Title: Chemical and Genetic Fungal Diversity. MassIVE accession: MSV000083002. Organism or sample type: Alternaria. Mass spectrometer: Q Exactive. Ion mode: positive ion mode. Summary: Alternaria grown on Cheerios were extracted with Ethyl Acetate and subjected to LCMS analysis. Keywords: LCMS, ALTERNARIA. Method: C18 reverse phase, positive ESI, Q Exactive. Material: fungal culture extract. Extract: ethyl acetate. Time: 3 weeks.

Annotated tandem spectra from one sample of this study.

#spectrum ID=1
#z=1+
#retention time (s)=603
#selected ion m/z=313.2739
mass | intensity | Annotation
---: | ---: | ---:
313.2740 | 999 | precursor
57.0702 | 557 | C4H9+
71.0857 | 453 | C5H11+
85.1013 | 270 | C6H13+
95.0856 | 264 | C7H11+
81.0700 | 174 | C6H9+
83.0856 | 163 | C6H11+
273.0759 | 157 | 
57.0339 | 155 | C3H5O+
109.1014 | 139 | C8H13+
69.0701 | 110 | C5H9+
97.1012 | 87 | C7H13+
67.0544 | 80 | C5H7+
123.1170 | 65 | C9H15+ (C10H22O3 lost)
239.2370 | 46 | C16H31O+ (C3H6O2 lost)
257.2478 | 46 | C16H33O2+ (C3H4O lost)
55.0546 | 45 | C4H7+
89.0599 | 39 | 
103.0753 | 35 | C5H11O2+
137.1327 | 22 | 
111.1169 | 21 | 
298.2743 | 20 | 
91.0543 | 18 | 
99.1171 | 16 | 
96.0891 | 16 | 
121.1010 | 14 | 
53.0026 | 14 | 
85.0649 | 13 | 
107.0856 | 13 | 
117.0909 | 13 | 
125.1324 | 13 | 
Call: The ion is C19H37O3+. Class: Glycerolipids. (p = 1.00)

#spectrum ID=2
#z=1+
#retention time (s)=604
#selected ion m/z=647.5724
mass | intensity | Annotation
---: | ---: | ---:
306.2793 | 999 | C20H36NO+
308.2950 | 416 | C20H38NO+
322.2741 | 318 | C20H36NO2+
62.0603 | 287 | C2H8NO+
81.0700 | 164 | C6H9+
95.0856 | 141 | C7H11+
324.2899 | 126 | C20H38NO2+
67.0544 | 122 | C5H7+
313.2741 | 115 | C19H37O3+
307.2836 | 109 | 
109.1013 | 96 | C8H13+
69.0701 | 88 | C5H9+
83.0856 | 78 | C6H11+
277.2163 | 77 | C18H29O2+
337.2739 | 76 | C21H37O3+
304.2633 | 65 | C20H34NO+
93.0699 | 65 | C7H9+
71.0857 | 63 | C5H11+
613.4804 | 62 | 
57.0702 | 61 | C4H9+
320.2584 | 58 | C20H34NO2+
97.1013 | 57 | C7H13+
121.1012 | 56 | C9H13+
193.1226 | 55 | C12H17O2+
340.2850 | 54 | C20H38NO3+
309.2993 | 50 | 
107.0855 | 46 | C8H11+
135.1169 | 43 | C10H15+
326.3056 | 43 | C20H40NO2+
133.1012 | 43 | C10H13+
123.1170 | 43 | C9H15+
355.2845 | 40 | 
314.2775 | 36 | 
323.2800 | 35 | 
147.1169 | 34 | 
161.1328 | 33 | 
Call: The ion is C40H75N2O4+. Class: Organonitrogen compounds. This ion alone may not settle the call. (p = 0.91)

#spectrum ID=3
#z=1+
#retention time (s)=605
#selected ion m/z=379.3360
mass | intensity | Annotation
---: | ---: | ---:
69.0700 | 999 | C5H9+
83.0856 | 299 | C6H11+
379.3354 | 261 | precursor
57.0702 | 196 | C4H9+
159.1169 | 179 | C12H15+
145.1013 | 175 | C11H13+
125.1326 | 161 | C9H17+
95.0856 | 103 | C7H11+
81.0700 | 102 | C6H9+
253.1952 | 101 | C19H25+ (C9H18 lost)
107.0856 | 73 | C8H11+
147.1169 | 70 | C11H15+
133.1013 | 66 | C10H13+
109.1012 | 66 | C8H13+
199.1483 | 63 | C15H19+ (C13H24 lost)
309.2577 | 58 | C23H33+ (C5H10 lost)
121.1013 | 57 | C9H13+
123.1169 | 56 | C9H15+
157.1013 | 52 | C12H13+
67.0544 | 51 | C5H7+
131.0857 | 48 | C10H11+
295.2420 | 45 | C22H31+ (C6H12 lost)
149.1325 | 44 | C11H17+
173.1326 | 44 | C13H17+
213.1639 | 43 | C16H21+ (C12H22 lost)
55.0546 | 43 | C4H7+
201.1639 | 42 | C15H21+ (C13H22 lost)
105.0700 | 40 | 
161.1326 | 39 | 
171.1170 | 39 | 
135.1169 | 38 | 
143.0857 | 38 | 
70.0733 | 38 | 
185.1326 | 37 | 
93.0700 | 36 | 
119.0857 | 35 | 
Call: The ion is C28H43+. Class: Steroids and steroid derivatives. (p = 1.00).
Possible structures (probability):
Ergosterol, CC(C)C(C)C=CC(C)C1CCC2C3=CC=C4CC(O)CCC4(C)C3CCC21C as [M+H-H2O]+ 26%
CC(C)C(C)C=CC(C)C1CCC2C3C(O)C=C4CC(O)CCC4(C)C3CCC12C as [M+H-2H2O]+ 8%
CC1=C(C=CC2=CCCC3(C)C2CCC3C(C)C=CC(C)C(C)C)CC(O)CC1 as [M+H-H2O]+ 4%
ergosta-7,22-diene-3beta,6beta-diol, CC(C)C(C)C=CC(C)C1CCC2C3=CC(O)C4CC(O)CCC4(C)C3CCC21C as [M+H-2H2O]+ 3%
not listed 59%
